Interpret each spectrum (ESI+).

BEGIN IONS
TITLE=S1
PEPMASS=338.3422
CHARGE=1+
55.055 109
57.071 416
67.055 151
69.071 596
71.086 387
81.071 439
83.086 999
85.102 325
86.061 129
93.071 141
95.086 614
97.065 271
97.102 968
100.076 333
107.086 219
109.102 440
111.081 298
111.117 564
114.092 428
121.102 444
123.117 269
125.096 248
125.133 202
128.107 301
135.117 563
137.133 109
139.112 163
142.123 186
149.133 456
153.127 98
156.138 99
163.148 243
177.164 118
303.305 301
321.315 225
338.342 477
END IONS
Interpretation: Assigned ions: 97.102 C7H13+, 95.086 C7H11+, 83.086 C6H11+, 69.071 C5H9+. The ion is C22H44NO+. Class: Fatty Acyls. (p = 1.00). It comes off at 7.8 min.

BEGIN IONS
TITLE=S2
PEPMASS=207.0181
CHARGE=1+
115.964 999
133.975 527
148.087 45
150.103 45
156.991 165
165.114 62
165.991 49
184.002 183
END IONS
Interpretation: No confident match or formula. It comes off at 7.8 min.

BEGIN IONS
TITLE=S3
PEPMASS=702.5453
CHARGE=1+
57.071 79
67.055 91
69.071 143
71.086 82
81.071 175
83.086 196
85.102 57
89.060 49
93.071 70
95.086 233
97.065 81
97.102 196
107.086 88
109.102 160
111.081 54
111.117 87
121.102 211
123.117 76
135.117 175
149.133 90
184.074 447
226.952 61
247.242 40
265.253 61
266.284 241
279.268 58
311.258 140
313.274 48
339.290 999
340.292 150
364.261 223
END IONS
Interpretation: Assigned ions: 339.290 C21H39O3+, 184.074 C5H15NO4P+. [M+H]+ of PE O-34:2, C39H76NO7P. (p = 0.91). It comes off at 7.8 min.

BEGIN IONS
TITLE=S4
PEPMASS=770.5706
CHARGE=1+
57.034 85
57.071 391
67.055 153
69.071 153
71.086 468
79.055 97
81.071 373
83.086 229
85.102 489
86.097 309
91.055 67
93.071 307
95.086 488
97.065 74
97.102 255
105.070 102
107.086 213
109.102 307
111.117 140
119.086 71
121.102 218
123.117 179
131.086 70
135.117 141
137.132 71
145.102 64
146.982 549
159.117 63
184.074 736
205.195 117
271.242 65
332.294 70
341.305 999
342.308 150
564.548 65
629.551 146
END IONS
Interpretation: Peaks explained: 341.305 C21H41O3+, 184.074 C5H15NO4P+, 85.102 C6H13+. The ion is C43H81NO8P+. (p = 1.00). It comes off at 7.9 min.

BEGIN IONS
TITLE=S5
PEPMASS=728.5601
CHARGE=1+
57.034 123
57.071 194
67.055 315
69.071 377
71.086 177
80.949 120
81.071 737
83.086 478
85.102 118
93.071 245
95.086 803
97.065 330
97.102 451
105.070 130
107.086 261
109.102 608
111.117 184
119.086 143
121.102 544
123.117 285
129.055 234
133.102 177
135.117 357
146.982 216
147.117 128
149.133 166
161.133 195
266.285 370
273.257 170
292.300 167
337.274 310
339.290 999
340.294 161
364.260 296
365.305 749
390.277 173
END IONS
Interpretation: Fragment formulas: 365.305 C23H41O3+, 339.290 C21H39O3+, 121.102 C9H13+, 109.102 C8H13+, 95.086 C7H11+, 81.071 C6H9+. Likely formula C41H78NO7P ([M+H]+, ion C41H79NO7P+). (p = 0.96). It comes off at 7.9 min.

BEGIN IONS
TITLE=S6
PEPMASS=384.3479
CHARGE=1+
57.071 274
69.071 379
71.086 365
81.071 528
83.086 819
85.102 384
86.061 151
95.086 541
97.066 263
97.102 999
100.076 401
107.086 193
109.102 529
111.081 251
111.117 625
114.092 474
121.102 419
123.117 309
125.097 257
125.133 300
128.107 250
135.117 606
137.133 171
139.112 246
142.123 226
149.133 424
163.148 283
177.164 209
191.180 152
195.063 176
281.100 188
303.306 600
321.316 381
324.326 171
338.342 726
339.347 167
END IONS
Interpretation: Assigned ions: 338.342 C22H44NO+, 111.117 C8H15+, 97.102 C7H13+, 83.086 C6H11+. Likely formula C23H45NO3 ([M+H]+, ion C23H46NO3+). (p = 0.97). It comes off at 8.0 min.

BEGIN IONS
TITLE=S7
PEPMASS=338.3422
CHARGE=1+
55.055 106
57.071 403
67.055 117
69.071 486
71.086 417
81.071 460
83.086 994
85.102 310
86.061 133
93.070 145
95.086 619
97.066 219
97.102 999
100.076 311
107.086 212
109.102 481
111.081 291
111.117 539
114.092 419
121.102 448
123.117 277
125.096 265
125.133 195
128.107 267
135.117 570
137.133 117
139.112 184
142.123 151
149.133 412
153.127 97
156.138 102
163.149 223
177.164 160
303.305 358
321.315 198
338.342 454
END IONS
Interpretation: Peaks explained: 97.102 C7H13+, 83.086 C6H11+. C22H43NO, seen as [M+H]+: FA 22:1 amide. May be an in-source fragment of S6. It comes off at 8.0 min.

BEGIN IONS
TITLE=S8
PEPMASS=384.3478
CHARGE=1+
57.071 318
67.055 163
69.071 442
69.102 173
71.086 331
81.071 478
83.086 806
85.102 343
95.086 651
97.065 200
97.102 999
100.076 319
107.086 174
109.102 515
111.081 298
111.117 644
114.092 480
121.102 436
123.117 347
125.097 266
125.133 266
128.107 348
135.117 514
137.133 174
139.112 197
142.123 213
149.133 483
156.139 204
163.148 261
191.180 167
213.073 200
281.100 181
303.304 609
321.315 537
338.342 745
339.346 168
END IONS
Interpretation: Fragments: 338.342 C22H44NO+, 97.102 C7H13+, 95.086 C7H11+, 83.086 C6H11+. Likely formula C23H45NO3 ([M+H]+, ion C23H46NO3+). (p = 0.97). It comes off at 8.1 min.

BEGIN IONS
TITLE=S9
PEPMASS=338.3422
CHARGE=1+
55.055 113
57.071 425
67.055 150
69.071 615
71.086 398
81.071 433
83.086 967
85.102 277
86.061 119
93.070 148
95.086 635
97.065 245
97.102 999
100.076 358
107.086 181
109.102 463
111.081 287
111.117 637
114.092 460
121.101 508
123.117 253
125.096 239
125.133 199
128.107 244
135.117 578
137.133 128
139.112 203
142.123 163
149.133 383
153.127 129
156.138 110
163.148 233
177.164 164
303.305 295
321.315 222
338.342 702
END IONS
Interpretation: Main product ions: 97.102 C7H13+, 83.086 C6H11+. FA 22:1 amide, C22H43NO, [M+H]+ (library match). Possibly an in-source product of S8. It comes off at 8.1 min.

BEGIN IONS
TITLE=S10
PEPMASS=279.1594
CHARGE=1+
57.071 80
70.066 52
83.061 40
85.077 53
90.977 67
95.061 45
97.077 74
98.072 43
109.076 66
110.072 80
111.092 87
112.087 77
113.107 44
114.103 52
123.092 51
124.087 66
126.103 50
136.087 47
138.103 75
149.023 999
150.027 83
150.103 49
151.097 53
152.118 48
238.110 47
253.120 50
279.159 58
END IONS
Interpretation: Fragment formulas: 151.097 C6H15O4+, 149.023 C8H5O3+, 57.071 C4H9+. The ion is C16H23O4+. Class: Benzene and substituted derivatives. (p = 0.99). It comes off at 8.2 min.
Ranked candidates for C16H22O4 [M+H]+: Dibutyl phthalate, CCCCOC(=O)c1ccccc1C(=O)OCCCC, p=0.07; O=C1CCC2(CC1)OOC1(O2)C2CC3CC(C2)CC1C3, p=0.03; something else, p=0.90

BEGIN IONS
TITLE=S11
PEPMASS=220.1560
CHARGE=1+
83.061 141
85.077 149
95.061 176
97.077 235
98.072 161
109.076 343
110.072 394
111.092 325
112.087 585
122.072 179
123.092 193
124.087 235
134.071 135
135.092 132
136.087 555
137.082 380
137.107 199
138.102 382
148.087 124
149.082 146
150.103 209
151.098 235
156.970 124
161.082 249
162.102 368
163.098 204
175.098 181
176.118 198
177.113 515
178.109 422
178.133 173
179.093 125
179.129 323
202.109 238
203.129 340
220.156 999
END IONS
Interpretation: Peaks explained: 178.109 C8H12N5+, 138.102 C7H12N3+, 137.082 C6H9N4+, 136.087 C7H10N3+, 112.087 C5H10N3+, 110.072 C5H8N3+. Tentative composition C11H18N5+. (p = 0.52). It comes off at 8.2 min.

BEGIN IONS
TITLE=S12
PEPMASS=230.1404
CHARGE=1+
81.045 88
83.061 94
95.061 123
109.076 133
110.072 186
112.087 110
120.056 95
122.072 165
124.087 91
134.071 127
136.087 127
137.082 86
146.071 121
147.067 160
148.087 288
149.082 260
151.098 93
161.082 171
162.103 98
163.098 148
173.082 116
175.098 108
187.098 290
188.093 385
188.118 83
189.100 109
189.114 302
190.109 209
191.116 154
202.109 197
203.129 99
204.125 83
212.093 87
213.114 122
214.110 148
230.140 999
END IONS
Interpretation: Tentative composition C12H16N5+. This ion alone may not settle the call. (p = 0.63). It comes off at 8.2 min.

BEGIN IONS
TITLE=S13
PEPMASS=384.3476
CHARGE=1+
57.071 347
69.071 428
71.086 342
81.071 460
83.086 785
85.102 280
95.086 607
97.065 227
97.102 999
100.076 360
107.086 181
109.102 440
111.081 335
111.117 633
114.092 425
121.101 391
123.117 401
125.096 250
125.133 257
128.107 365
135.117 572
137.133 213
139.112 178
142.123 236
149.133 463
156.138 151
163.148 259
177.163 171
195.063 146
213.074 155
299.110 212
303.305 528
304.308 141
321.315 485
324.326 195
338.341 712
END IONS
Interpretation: Assigned ions: 338.341 C22H44NO+, 97.102 C7H13+, 83.086 C6H11+. Likely formula C23H45NO3 ([M+H]+, ion C23H46NO3+). (p = 0.82). It comes off at 8.3 min.
Ranked candidates for C23H45NO3 [M+H]+: 23-amino-23-oxotricosanoic acid, NC(=O)CCCCCCCCCCCCCCCCCCCCCC(=O)O, p=0.36; something else, p=0.64

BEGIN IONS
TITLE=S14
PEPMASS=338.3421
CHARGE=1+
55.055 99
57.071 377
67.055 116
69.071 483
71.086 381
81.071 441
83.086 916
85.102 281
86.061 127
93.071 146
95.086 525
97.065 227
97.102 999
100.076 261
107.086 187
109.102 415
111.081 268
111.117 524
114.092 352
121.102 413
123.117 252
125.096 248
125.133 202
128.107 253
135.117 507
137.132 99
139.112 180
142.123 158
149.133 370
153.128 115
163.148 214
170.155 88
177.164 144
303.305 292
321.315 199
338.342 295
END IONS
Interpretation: Assigned ions: 111.117 C8H15+, 97.102 C7H13+, 95.086 C7H11+, 83.086 C6H11+. The ion is C22H44NO+. Class: Fatty Acyls. (p = 1.00). It comes off at 8.3 min.

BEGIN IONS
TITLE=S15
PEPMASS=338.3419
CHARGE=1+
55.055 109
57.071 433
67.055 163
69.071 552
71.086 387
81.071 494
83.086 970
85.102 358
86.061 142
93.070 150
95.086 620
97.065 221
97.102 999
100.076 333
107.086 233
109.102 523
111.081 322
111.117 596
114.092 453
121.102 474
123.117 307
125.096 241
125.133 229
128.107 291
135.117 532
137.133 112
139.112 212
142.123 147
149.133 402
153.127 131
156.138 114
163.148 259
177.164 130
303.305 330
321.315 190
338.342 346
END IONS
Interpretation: The ion is C22H44NO+. (p = 0.98). It comes off at 8.5 min.

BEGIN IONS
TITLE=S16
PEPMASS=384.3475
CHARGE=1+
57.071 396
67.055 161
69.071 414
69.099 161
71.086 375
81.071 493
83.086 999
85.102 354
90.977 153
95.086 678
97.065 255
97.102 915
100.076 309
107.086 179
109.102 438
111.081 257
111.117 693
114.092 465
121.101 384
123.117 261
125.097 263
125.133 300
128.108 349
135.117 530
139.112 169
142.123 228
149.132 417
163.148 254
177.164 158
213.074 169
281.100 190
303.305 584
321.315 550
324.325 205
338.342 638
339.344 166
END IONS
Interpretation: Peaks explained: 338.342 C22H44NO+, 303.305 C22H39+, 111.117 C8H15+, 97.102 C7H13+, 95.086 C7H11+, 83.086 C6H11+. Likely formula C23H45NO3 ([M+H]+, ion C23H46NO3+). (p = 0.97). It comes off at 8.5 min.

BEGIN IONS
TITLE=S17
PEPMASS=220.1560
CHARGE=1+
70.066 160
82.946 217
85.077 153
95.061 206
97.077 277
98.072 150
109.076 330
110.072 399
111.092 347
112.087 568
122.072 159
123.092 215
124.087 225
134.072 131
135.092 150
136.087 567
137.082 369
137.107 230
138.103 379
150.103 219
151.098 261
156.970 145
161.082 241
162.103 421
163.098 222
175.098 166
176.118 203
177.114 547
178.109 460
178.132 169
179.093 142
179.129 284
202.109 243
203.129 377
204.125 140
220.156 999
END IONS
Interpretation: Main product ions: 136.087 C7H10N3+, 112.087 C5H10N3+. Tentative composition C11H18N5+. (p = 0.52). It comes off at 8.6 min.

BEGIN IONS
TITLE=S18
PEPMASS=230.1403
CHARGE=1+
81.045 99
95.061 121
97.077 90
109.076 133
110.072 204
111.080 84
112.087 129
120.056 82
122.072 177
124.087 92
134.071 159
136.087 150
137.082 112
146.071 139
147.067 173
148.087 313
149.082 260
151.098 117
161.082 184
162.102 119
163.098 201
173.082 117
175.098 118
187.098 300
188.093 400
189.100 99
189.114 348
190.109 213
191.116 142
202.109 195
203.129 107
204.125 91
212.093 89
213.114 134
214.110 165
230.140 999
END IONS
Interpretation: Assigned ions: 189.114 C10H13N4+, 188.093 C9H10N5+, 148.087 C8H10N3+. Tentative composition C12H16N5+. (p = 0.53). It comes off at 8.6 min.

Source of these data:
Sample origin: Mus musculus
Mass spectrometer: Q Exactive Plus
Sample metadata: strain: Neuro-2a; treatment: acetamiprid; material: cells
Dataset: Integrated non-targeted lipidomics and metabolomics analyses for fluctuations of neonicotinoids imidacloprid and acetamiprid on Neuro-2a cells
